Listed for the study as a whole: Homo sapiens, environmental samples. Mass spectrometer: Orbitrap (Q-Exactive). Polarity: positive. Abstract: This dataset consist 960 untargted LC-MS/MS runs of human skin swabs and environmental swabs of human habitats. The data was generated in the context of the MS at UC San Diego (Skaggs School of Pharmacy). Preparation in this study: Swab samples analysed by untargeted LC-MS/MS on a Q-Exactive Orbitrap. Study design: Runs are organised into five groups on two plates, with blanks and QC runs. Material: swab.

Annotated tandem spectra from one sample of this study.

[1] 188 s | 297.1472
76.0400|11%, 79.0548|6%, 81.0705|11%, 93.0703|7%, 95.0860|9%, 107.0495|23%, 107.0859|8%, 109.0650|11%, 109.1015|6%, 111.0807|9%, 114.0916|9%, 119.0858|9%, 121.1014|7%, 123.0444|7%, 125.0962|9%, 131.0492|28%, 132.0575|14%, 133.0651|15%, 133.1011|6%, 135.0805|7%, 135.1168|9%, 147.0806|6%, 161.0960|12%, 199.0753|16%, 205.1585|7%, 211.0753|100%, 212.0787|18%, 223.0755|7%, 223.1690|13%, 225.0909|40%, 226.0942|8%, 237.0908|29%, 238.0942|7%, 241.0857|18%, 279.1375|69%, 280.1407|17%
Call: Ion C19H21O3+, likely [M+H]+ of C19H20O3; structure open.
Assigned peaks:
279.1375: C19H19O2+ loss of H2O
241.0857: C15H13O3+ loss of C4H8
237.0908: C16H13O2+ loss of C3H8O
225.0909: C15H13O2+ loss of C4H8O
223.0755: C15H11O2+ loss of C4H10O
211.0753: C14H11O2+ loss of C5H10O
199.0753: C13H11O2+ loss of C6H10O
161.0960: C11H13O+
147.0806: C10H11O+
135.1168: C10H15+
135.0805: C9H11O+
133.1011: C10H13+
133.0651: C9H9O+
132.0575: C9H8O+•
131.0492: C9H7O+
123.0444: C7H7O2+
121.1014: C9H13+
119.0858: C9H11+
111.0807: C7H11O+
109.1015: C8H13+
109.0650: C7H9O+
107.0859: C8H11+
107.0495: C7H7O+
95.0860: C7H11+
93.0703: C7H9+
81.0705: C6H9+
79.0548: C6H7+
Structure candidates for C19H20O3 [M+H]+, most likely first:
Acerogenin L, O=C1CCCCc2ccc(cc2)Oc2cc(ccc2O)CC1 (0.06)
Oc1ccc2cc1Oc1ccc(cc1)CCC(O)CCC=C2 (in silico) (0.04)
something else (0.90)

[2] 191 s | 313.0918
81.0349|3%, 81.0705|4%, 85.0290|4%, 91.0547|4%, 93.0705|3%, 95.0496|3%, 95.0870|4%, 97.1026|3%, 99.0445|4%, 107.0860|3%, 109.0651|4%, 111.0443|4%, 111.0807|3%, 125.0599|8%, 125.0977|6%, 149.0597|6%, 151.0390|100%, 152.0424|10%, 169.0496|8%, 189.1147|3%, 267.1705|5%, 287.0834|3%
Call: Ion formula C14H17O8+; adduct and structure open.
Assigned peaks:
169.0496: C8H9O4+
151.0390: C8H7O3+
149.0597: C9H9O2+
125.0599: C7H9O2+
111.0443: C6H7O2+
91.0547: C7H7+
85.0290: C4H5O2+
81.0705: C6H9+

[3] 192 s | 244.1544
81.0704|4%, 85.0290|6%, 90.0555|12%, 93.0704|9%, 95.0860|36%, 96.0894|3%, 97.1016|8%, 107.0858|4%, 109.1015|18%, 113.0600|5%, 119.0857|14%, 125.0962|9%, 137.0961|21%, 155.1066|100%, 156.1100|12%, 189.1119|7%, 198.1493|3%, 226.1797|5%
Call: Ion formula C12H22NO4+; adduct and structure open.
Assigned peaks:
189.1119: C9H17O4+ loss of C3H5N
155.1066: C9H15O2+ loss of C3H7NO2
137.0961: C9H13O+
119.0857: C9H11+
113.0600: C6H9O2+
109.1015: C8H13+
97.1016: C7H13+
95.0860: C7H11+
93.0704: C7H9+
90.0555: C3H8NO2+
85.0290: C4H5O2+

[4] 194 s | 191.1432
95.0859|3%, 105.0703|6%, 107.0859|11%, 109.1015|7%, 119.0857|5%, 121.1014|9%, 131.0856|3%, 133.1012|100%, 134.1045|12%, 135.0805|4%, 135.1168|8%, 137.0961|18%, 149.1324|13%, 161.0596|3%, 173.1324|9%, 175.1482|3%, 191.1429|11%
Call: Ion formula C13H19O+; adduct and structure open.
Assigned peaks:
191.1429: precursor
173.1324: C13H17+ loss of H2O
149.1324: C11H17+ loss of C2H2O
137.0961: C9H13O+ loss of C4H6
135.1168: C10H15+ loss of C3H4O
135.0805: C9H11O+ loss of C4H8
133.1012: C10H13+ loss of C3H6O
121.1014: C9H13+ loss of C4H6O
119.0857: C9H11+ loss of C4H8O
109.1015: C8H13+ loss of C5H6O
107.0859: C8H11+ loss of C5H8O
105.0703: C8H9+ loss of C5H10O
Structure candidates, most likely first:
CC1=CC(=O)CC(C)(C)C1C=CC(C)O as [M+H-H2O]+ (0.04)
4-(2,6,6-Trimethylcyclohexa-1,3-dienyl)but-3-en-2-one, CC(=O)C=CC1=C(C)C=CCC1(C)C as [M+H]+ (0.04)
CC(=O)C=CC1C(C)=CCC(O)C1(C)C as [M+H-H2O]+ (0.04)
Megastigmatrienone, C=CC=CC1C(C)=CC(=O)CC1(C)C as [M+H]+ (0.03)
something else (0.85)

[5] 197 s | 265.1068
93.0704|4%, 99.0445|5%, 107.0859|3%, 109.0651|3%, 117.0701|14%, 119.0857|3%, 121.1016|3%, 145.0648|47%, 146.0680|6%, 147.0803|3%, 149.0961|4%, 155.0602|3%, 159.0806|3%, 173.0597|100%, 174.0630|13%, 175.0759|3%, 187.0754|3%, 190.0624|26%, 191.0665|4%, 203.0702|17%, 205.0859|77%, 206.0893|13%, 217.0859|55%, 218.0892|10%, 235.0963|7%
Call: Ion formula C14H17O5+; adduct and structure open.
Assigned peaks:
235.0963: C13H15O4+ loss of CH2O
217.0859: C13H13O3+ loss of CH4O2
205.0859: C12H13O3+ loss of C2H4O2
203.0702: C12H11O3+ loss of C2H6O2
190.0624: C11H10O3+•
173.0597: C11H9O2+ loss of C3H8O3
145.0648: C10H9O+
117.0701: C9H9+
99.0445: C5H7O2+

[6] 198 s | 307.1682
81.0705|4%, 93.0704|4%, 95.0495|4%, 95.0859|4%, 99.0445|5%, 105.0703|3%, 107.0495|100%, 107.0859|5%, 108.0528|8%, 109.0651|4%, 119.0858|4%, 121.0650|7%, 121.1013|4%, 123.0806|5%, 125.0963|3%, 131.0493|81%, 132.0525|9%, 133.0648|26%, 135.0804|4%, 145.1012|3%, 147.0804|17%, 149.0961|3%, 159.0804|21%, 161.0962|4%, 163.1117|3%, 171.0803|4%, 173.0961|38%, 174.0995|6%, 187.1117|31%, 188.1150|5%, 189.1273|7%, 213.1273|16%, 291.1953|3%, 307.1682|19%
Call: Ion formula C21H23O2+; adduct and structure open.
Assigned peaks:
307.1682: precursor
213.1273: C15H17O+ loss of C6H6O
189.1273: C13H17O+
187.1117: C13H15O+
173.0961: C12H13O+
159.0804: C11H11O+
147.0804: C10H11O+
133.0648: C9H9O+
131.0493: C9H7O+
121.0650: C8H9O+
107.0859: C8H11+
107.0495: C7H7O+
99.0445: C5H7O2+
95.0859: C7H11+

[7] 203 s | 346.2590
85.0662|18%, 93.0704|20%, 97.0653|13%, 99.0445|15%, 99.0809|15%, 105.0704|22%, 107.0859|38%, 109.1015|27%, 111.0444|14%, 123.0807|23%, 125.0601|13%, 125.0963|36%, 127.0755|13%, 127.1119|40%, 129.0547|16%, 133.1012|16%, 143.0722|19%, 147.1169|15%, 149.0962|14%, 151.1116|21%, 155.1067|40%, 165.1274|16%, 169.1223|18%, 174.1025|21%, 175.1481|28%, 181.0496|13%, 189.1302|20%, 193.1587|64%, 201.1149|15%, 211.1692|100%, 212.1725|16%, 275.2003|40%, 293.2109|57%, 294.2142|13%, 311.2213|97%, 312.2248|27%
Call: Ion C18H36NO5+, likely [M+NH4]+ of C18H32O5; structure open.
Assigned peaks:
311.2213: C18H31O4+ loss of H2O + NH3
293.2109: C18H29O3+ loss of 2 H2O + NH3
275.2003: C18H27O2+ loss of H9NO3
211.1692: C13H23O2+
175.1481: C13H19+
169.1223: C10H17O2+
165.1274: C11H17O+
155.1067: C9H15O2+
151.1116: C10H15O+
149.0962: C10H13O+
147.1169: C11H15+
133.1012: C10H13+
129.0547: C6H9O3+
127.1119: C8H15O+
127.0755: C7H11O2+
125.0601: C7H9O2+
111.0444: C6H7O2+
109.1015: C8H13+
107.0859: C8H11+
105.0704: C8H9+
99.0809: C6H11O+
99.0445: C5H7O2+
97.0653: C6H9O+
93.0704: C7H9+

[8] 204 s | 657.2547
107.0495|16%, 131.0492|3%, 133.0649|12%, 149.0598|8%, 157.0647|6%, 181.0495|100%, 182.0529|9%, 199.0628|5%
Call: Level 3: related to the [M+H]+ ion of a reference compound, O=C(CCc1ccc(O)cc1)CC(CCc1ccc(O)cc1)OC1OC(COC(=O)C=Cc2ccc(O)cc2)C(O)C(O)C1O, with +H2O2 (+34.0055 Da). Formula C34H40O13, [M+H]+. Reads as two hydroxyls across a double bond. Treat the relationship as a lead only.
Assigned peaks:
181.0495: C9H9O4+
157.0647: C11H9O+
149.0598: C9H9O2+
133.0649: C9H9O+
131.0492: C9H7O+
107.0495: C7H7O+

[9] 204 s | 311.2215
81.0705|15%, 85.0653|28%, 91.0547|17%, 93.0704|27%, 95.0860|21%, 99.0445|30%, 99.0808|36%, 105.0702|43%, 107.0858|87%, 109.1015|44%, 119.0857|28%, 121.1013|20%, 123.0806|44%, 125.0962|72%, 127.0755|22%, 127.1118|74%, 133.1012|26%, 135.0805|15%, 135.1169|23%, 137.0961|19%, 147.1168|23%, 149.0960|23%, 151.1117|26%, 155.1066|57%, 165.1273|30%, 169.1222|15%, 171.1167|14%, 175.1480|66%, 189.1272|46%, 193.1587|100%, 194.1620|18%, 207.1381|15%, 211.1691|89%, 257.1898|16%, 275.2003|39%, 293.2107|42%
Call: Ion formula C18H31O4+; adduct and structure open.
Assigned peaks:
293.2107: C18H29O3+ loss of H2O
275.2003: C18H27O2+ loss of 2 H2O
257.1898: C18H25O+ loss of 3 H2O
211.1691: C13H23O2+
207.1381: C13H19O2+
193.1587: C13H21O+
175.1480: C13H19+
171.1167: C13H15+
169.1222: C10H17O2+
165.1273: C11H17O+
155.1066: C9H15O2+
151.1117: C10H15O+
149.0960: C10H13O+
147.1168: C11H15+
137.0961: C9H13O+
135.1169: C10H15+
135.0805: C9H11O+
133.1012: C10H13+
127.1118: C8H15O+
127.0755: C7H11O2+
121.1013: C9H13+
119.0857: C9H11+
109.1015: C8H13+
107.0858: C8H11+
105.0702: C8H9+
99.0808: C6H11O+
99.0445: C5H7O2+
95.0860: C7H11+
93.0704: C7H9+
91.0547: C7H7+
85.0653: C5H9O+
81.0705: C6H9+

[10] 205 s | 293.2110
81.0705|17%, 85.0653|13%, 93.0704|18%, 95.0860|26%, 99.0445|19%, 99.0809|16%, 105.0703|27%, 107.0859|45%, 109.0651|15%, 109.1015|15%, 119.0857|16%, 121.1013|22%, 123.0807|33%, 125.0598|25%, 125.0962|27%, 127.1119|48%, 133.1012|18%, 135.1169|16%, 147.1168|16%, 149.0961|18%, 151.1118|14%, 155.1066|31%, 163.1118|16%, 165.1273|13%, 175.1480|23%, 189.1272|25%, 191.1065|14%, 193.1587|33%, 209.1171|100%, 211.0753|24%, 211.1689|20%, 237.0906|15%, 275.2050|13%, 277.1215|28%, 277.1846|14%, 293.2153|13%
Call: Ion formula C18H29O3+; adduct and structure open.
Assigned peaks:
211.1689: C13H23O2+ loss of C5H6O
209.1171: C12H17O3+ loss of C6H12
193.1587: C13H21O+
191.1065: C12H15O2+
189.1272: C13H17O+
175.1480: C13H19+
165.1273: C11H17O+
163.1118: C11H15O+
155.1066: C9H15O2+
151.1118: C10H15O+
149.0961: C10H13O+
147.1168: C11H15+
135.1169: C10H15+
133.1012: C10H13+
127.1119: C8H15O+
125.0598: C7H9O2+
121.1013: C9H13+
119.0857: C9H11+
109.1015: C8H13+
109.0651: C7H9O+
107.0859: C8H11+
105.0703: C8H9+
99.0809: C6H11O+
99.0445: C5H7O2+
95.0860: C7H11+
93.0704: C7H9+
85.0653: C5H9O+
81.0705: C6H9+

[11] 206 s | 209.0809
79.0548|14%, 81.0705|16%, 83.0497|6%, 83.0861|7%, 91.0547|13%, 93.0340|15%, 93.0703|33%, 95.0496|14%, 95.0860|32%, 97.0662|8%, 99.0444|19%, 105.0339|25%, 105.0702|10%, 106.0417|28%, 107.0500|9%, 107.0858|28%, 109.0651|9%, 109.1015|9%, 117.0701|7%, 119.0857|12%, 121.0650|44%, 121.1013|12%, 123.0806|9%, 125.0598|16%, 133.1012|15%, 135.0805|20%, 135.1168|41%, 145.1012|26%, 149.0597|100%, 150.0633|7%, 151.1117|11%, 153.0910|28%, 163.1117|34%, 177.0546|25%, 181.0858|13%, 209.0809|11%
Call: Ion formula C11H13O4+; adduct and structure open.
Assigned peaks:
209.0809: precursor
181.0858: C10H13O3+ loss of CO
177.0546: C10H9O3+ loss of CH4O
153.0910: C9H13O2+ loss of C2O2
149.0597: C9H9O2+ loss of C2H4O2
135.0805: C9H11O+ loss of C2H2O3
125.0598: C7H9O2+ loss of C4H4O2
121.1013: C9H13+ loss of C2O4
121.0650: C8H9O+ loss of C3H4O3
119.0857: C9H11+ loss of C2H2O4
117.0701: C9H9+ loss of C2H4O4
109.1015: C8H13+ loss of C3O4
109.0651: C7H9O+
107.0858: C8H11+
107.0500: C7H7O+
106.0417: C7H6O+•
105.0702: C8H9+
105.0339: C7H5O+
99.0444: C5H7O2+
95.0860: C7H11+
95.0496: C6H7O+
93.0703: C7H9+
93.0340: C6H5O+
91.0547: C7H7+
83.0497: C5H7O+
81.0705: C6H9+
79.0548: C6H7+

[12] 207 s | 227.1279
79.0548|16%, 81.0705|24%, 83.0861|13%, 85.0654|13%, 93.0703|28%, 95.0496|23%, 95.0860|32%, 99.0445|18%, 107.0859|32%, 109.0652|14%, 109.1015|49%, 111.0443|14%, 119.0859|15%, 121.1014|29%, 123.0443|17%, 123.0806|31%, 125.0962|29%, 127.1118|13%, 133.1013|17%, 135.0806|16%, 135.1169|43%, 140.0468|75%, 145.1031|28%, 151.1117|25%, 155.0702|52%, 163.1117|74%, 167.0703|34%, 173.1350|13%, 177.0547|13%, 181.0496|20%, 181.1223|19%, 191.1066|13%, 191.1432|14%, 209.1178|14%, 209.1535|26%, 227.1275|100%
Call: Ion formula C12H19O4+; adduct and structure open.
Assigned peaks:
227.1275: precursor
209.1178: C12H17O3+ loss of H2O
191.1066: C12H15O2+ loss of 2 H2O
181.1223: C11H17O2+ loss of CH2O2
167.0703: C9H11O3+ loss of C3H8O
163.1117: C11H15O+ loss of CH2O2 + H2O
155.0702: C8H11O3+ loss of C4H8O
151.1117: C10H15O+ loss of C2H4O3
140.0468: C7H8O3+•
135.1169: C10H15+ loss of C2H4O4
135.0806: C9H11O+ loss of C3H8O3
133.1013: C10H13+ loss of C2H6O4
127.1118: C8H15O+
123.0443: C7H7O2+
121.1014: C9H13+
119.0859: C9H11+
111.0443: C6H7O2+
109.1015: C8H13+
109.0652: C7H9O+
107.0859: C8H11+
99.0445: C5H7O2+
95.0860: C7H11+
95.0496: C6H7O+
93.0703: C7H9+
85.0654: C5H9O+
83.0861: C6H11+
81.0705: C6H9+
79.0548: C6H7+

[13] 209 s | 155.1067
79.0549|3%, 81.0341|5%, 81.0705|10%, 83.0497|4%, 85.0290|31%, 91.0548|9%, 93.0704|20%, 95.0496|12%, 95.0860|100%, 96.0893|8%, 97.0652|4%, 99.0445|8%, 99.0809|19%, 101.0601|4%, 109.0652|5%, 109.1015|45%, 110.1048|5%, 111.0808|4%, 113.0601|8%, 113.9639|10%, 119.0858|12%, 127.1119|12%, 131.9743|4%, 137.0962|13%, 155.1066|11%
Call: Ion formula C9H15O2+; adduct and structure open.
Assigned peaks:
155.1066: precursor
137.0962: C9H13O+ loss of H2O
127.1119: C8H15O+ loss of CO
119.0858: C9H11+ loss of 2 H2O
113.0601: C6H9O2+ loss of C3H6
109.1015: C8H13+ loss of CH2O2
109.0652: C7H9O+ loss of C2H6O
101.0601: C5H9O2+ loss of C4H6
99.0809: C6H11O+ loss of C3H4O
99.0445: C5H7O2+ loss of C4H8
95.0860: C7H11+ loss of C2H4O2
95.0496: C6H7O+ loss of C3H8O
93.0704: C7H9+ loss of C2H6O2
91.0548: C7H7+ loss of C2H8O2
85.0290: C4H5O2+ loss of C5H10
81.0705: C6H9+ loss of C3H6O2
81.0341: C5H5O+ loss of C4H10O

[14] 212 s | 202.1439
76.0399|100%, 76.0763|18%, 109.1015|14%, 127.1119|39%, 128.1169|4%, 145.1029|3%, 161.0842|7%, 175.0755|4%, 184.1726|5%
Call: Best ion formula, uncertain: C10H20NO3+. This ion alone may not settle the call.
Assigned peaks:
127.1119: C8H15O+ loss of C2H5NO2
109.1015: C8H13+ loss of C2H7NO3
76.0763: C3H10NO+
76.0399: C2H6NO2+

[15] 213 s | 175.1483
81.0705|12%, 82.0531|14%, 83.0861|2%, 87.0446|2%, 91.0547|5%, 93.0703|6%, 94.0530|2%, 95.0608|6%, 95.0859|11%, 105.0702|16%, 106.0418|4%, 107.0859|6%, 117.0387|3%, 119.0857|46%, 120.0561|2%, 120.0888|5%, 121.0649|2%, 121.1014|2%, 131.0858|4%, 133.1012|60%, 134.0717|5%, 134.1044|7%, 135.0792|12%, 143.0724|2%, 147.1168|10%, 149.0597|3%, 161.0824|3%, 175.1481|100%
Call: Ion formula C13H19+; adduct and structure open.
Assigned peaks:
175.1481: precursor
147.1168: C11H15+ loss of C2H4
133.1012: C10H13+ loss of C3H6
131.0858: C10H11+ loss of C3H8
119.0857: C9H11+ loss of C4H8
107.0859: C8H11+ loss of C5H8
105.0702: C8H9+ loss of C5H10
95.0859: C7H11+ loss of C6H8
93.0703: C7H9+ loss of C6H10
91.0547: C7H7+ loss of C6H12
81.0705: C6H9+ loss of C7H10

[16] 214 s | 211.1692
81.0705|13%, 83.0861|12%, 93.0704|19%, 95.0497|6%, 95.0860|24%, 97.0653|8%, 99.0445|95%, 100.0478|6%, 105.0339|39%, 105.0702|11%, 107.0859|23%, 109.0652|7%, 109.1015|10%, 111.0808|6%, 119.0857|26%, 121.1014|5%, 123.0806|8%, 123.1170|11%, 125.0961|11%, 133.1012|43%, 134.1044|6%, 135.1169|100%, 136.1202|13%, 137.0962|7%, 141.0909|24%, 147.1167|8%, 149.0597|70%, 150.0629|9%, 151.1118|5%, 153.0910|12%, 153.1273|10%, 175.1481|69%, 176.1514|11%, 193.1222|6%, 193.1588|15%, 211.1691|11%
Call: Ion C13H23O2+, likely [M+H]+ of C13H22O2; structure open.
Assigned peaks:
211.1691: precursor
193.1588: C13H21O+ loss of H2O
175.1481: C13H19+ loss of 2 H2O
153.1273: C10H17O+ loss of C3H6O
153.0910: C9H13O2+ loss of C4H10
151.1118: C10H15O+ loss of C3H8O
147.1167: C11H15+ loss of C2H8O2
141.0909: C8H13O2+ loss of C5H10
137.0962: C9H13O+ loss of C4H10O
135.1169: C10H15+ loss of C3H8O2
133.1012: C10H13+ loss of C3H10O2
123.1170: C9H15+ loss of C4H8O2
121.1014: C9H13+ loss of C4H10O2
111.0808: C7H11O+
109.1015: C8H13+
109.0652: C7H9O+
107.0859: C8H11+
105.0702: C8H9+
99.0445: C5H7O2+
97.0653: C6H9O+
95.0860: C7H11+
95.0497: C6H7O+
93.0704: C7H9+
83.0861: C6H11+
81.0705: C6H9+

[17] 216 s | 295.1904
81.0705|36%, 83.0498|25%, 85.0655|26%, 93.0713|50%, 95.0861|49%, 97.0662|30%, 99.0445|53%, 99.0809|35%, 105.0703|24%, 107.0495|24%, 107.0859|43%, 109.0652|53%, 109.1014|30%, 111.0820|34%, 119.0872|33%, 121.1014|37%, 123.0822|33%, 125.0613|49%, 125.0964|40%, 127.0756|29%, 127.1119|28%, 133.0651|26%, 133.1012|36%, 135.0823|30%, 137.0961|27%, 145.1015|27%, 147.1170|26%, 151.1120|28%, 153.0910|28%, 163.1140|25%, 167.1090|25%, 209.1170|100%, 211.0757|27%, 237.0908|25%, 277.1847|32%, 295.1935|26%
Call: Ion C17H27O4+, likely [M+H]+ of C17H26O4; structure open.
Assigned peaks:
295.1935: precursor
209.1170: C12H17O3+ loss of C5H10O
153.0910: C9H13O2+
151.1120: C10H15O+
147.1170: C11H15+
145.1015: C11H13+
137.0961: C9H13O+
133.1012: C10H13+
133.0651: C9H9O+
127.1119: C8H15O+
127.0756: C7H11O2+
121.1014: C9H13+
109.1014: C8H13+
109.0652: C7H9O+
107.0859: C8H11+
107.0495: C7H7O+
105.0703: C8H9+
99.0809: C6H11O+
99.0445: C5H7O2+
95.0861: C7H11+
85.0655: C5H9O+
83.0498: C5H7O+
81.0705: C6H9+

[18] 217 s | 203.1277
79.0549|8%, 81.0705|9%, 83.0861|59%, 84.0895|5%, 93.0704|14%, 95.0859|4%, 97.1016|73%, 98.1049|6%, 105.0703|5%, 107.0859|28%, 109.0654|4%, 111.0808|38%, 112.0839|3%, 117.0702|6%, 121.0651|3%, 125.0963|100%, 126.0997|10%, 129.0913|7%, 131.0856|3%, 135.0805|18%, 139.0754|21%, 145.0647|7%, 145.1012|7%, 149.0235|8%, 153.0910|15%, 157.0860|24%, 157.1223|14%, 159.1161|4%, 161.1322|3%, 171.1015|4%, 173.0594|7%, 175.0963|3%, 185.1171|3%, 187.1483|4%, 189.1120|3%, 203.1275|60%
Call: Ion formula C10H19O4+; adduct and structure open.
Assigned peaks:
203.1275: precursor
171.1015: C9H15O3+ loss of CH4O
157.1223: C9H17O2+ loss of CH2O2
157.0860: C8H13O3+ loss of C2H6O
153.0910: C9H13O2+ loss of CH6O2
139.0754: C8H11O2+ loss of C2H8O2
135.0805: C9H11O+ loss of CH8O3
129.0913: C7H13O2+ loss of C3H6O2
117.0702: C9H9+ loss of CH10O4
111.0808: C7H11O+ loss of C3H8O3
107.0859: C8H11+ loss of C2H8O4
105.0703: C8H9+ loss of C2H10O4
97.1016: C7H13+
95.0859: C7H11+
93.0704: C7H9+
83.0861: C6H11+
81.0705: C6H9+
79.0549: C6H7+
